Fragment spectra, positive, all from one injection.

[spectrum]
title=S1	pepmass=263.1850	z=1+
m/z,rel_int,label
67.0546,11,C5H7+
71.0495,53,C4H7O+
81.0701,26,C6H9+
93.0700,10,C7H9+
95.0856,23,C7H11+
97.0649,29,C6H9O+
107.0856,13,C8H11+
121.1014,11,C9H13+
131.0857,12,C10H11+
139.1117,8,C9H15O+
173.1325,30,C13H17+ (H10O5 lost)
191.1432,15,C13H19O+ (H8O4 lost)
209.1538,70,C13H21O2+ (3 H2O lost)
227.1643,100,C13H23O3+ (2 H2O lost)
Result: C13H27O5+; most likely C13H26O5 as [M+H]+. No structure assigned. Confidence 0.99. tR 6.1 min.
Candidates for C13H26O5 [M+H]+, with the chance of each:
O=C(O)CCCCCCCC(O)C(O)CCCO (in silico), p=12%
none of these, p=88%

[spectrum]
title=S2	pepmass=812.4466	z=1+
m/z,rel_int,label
61.0290,20,C2H5O2+
70.0655,100,C4H8N+
85.0286,36,C4H5O2+
91.0393,20,C3H7O3+
97.0286,19,C5H5O2+
120.0808,13,C8H10N+
121.0648,32,C8H9O+
121.1011,14,C9H13+
147.1167,23,C11H15+
157.1014,41,C12H13+
159.1169,17,C12H15+
161.0966,16,C11H13O+
253.1956,54,C19H25+
271.2056,15,C19H27O+
Result: The ion is C41H66NO15+. Confidence 0.92. tR 6.1 min.

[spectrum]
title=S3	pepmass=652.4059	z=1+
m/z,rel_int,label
70.0655,62,C4H8N+
85.0286,19,C4H5O2+
89.0599,12,
121.0649,19,C8H9O+
147.1169,14,C11H15+
161.0965,14,C11H13O+
161.1327,48,C12H17+
255.2110,51,C19H27+
273.2216,100,C19H29O+
383.2952,26,C26H39O2+
412.3214,50,C27H42NO2+
430.3323,38,C27H44NO3+
592.3861,28,C33H54NO8+ (C2H4O2 lost)
652.4043,14,precursor
Result: C35H58NO10+; most likely C35H57NO10 as [M+H]+. No structure assigned. Confidence 0.97. tR 6.2 min.
Candidates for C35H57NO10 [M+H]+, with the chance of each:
CC(=O)OC1CC(CO)CNC12OC1CC3C4CCC5CC(OC6OC(CO)C(O)C(O)C6O)CCC5(C)C4CCC3(C)C1C2C (in silico), p=11%
none of these, p=89%

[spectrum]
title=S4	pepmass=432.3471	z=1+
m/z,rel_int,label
70.0645,12,C4H8N+
84.0797,4,
86.0954,8,
112.0744,10,
119.0856,13,C9H11+
135.0806,4,C9H11O+
140.1070,3,
147.0760,3,
161.1327,10,C12H17+
244.1297,5,
255.2108,10,C19H27+
273.2216,35,C19H29O+
414.3370,100,C27H44NO2+ (H2O lost)
432.3476,32,precursor
Result: C27H46NO3+; most likely C27H45NO3 as [M+H]+. No structure assigned. Confidence 0.96. tR 6.2 min.
Candidates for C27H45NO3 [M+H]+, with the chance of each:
Peimine, CC1CCC2N(C1)CC1C3CC4C(CC(O)C5CC(O)CCC54C)C3CCC1C2(C)O, p=6%
CC1CNC2(OC3CC4C5CCC6CC(O)CCC6(C)C5CCC4(C)C3C2C)C(O)C1, p=5%
CC1CNC2(CC1O)OC1CC3C4CCC5CC(O)CCC5(C)C4CCC3(C)C1C2C, p=4%
CC1CNC2C(C)C3C(CC4C5CCC6CC(O)CCC6(C)C5CCC43C)OC2(O)C1, p=3%
none of these, p=82%

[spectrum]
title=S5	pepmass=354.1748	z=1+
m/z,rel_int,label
55.0184,4,C3H3O+
69.0339,19,C4H5O+
73.0287,4,
81.0338,10,C5H5O+
85.0286,90,C4H5O2+
87.0078,32,C3H3O3+
97.0285,37,C5H5O2+
99.0442,14,C5H7O2+
105.0184,100,C3H5O4+
109.0285,29,C6H5O2+
127.0391,88,C6H7O3+
145.0497,27,C6H9O4+
159.0289,13,C6H7O5+
231.0502,21,
Result: C14H28NO9+; most likely C14H24O9 as [M+NH4]+. No structure assigned. Confidence 1.00. tR 6.2 min.
Candidates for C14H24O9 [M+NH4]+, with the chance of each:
CC(C)CCOC1OC(COC(=O)CC(=O)O)C(O)C(O)C1O (in silico), p=7%
CCCCCOC1OC(COC(=O)CC(=O)O)C(O)C(O)C1O (in silico), p=5%
none of these, p=88%

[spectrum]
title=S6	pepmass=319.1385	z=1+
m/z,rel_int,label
69.0339,35,C4H5O+
71.0495,10,C4H7O+
71.0859,6,C5H11+
81.0338,50,C5H5O+
85.0286,31,C4H5O2+
87.0079,13,C3H3O3+
97.0285,7,C5H5O2+
99.0441,23,C5H7O2+
105.0185,4,C3H5O4+
109.0286,63,C6H5O2+
127.0391,100,C6H7O3+
129.0181,4,
213.0396,3,
231.0501,9,C9H11O7+ (C5H12O lost)
Result: The ion is C14H23O8+. Confidence 1.00. tR 6.3 min.

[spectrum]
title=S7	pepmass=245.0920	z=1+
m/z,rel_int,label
70.0655,66,C4H8N+
97.1013,10,
98.0601,15,C5H8NO+
120.0809,76,C8H10N+
125.0962,10,
132.0809,18,C9H10N+
154.0739,10,C7H10N2O2+•
159.0919,100,C10H11N2+ (C3H2O3 lost)
184.0759,25,C12H10NO+ (CH3NO2 lost)
185.0711,41,C11H9N2O+ (C2H4O2 lost)
201.1023,18,C12H13N2O+ (CO2 lost)
217.1340,10,
227.0818,60,C13H11N2O2+ (H2O lost)
245.0924,34,precursor
Result: The ion is C13H13N2O3+. Confidence 0.92. tR 6.4 min.

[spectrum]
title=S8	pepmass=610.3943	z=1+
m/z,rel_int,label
70.0654,28,C4H8N+
85.0287,33,C4H5O2+
97.0285,13,C5H5O2+
100.0758,25,C5H10NO+
128.0702,13,C6H10NO2+
145.1012,12,C11H13+
147.1170,21,C11H15+
156.1021,16,C8H14NO2+
159.1172,14,C12H15+
161.1327,40,C12H17+
255.2110,100,C19H27+
303.0504,64,C15H11O7+
592.3854,49,C33H54NO8+ (H2O lost)
610.3970,13,precursor
Result: Best ion formula, uncertain: C33H56NO9+. Confidence 0.83. tR 6.4 min.

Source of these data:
Sample origin: Bacteroides thetaiotaomicron
Acquired on: Q Exactive
Study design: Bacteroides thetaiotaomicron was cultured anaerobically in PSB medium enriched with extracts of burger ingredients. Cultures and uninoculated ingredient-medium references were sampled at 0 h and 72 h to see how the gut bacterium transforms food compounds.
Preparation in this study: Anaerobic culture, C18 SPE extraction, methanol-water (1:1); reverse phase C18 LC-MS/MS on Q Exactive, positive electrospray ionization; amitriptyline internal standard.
Treatment: Tomato extract
Extract: C18 SPE, methanol-water (1:1)
Strain: VPI-5482
Time: 72 h
Medium: PSB
Method: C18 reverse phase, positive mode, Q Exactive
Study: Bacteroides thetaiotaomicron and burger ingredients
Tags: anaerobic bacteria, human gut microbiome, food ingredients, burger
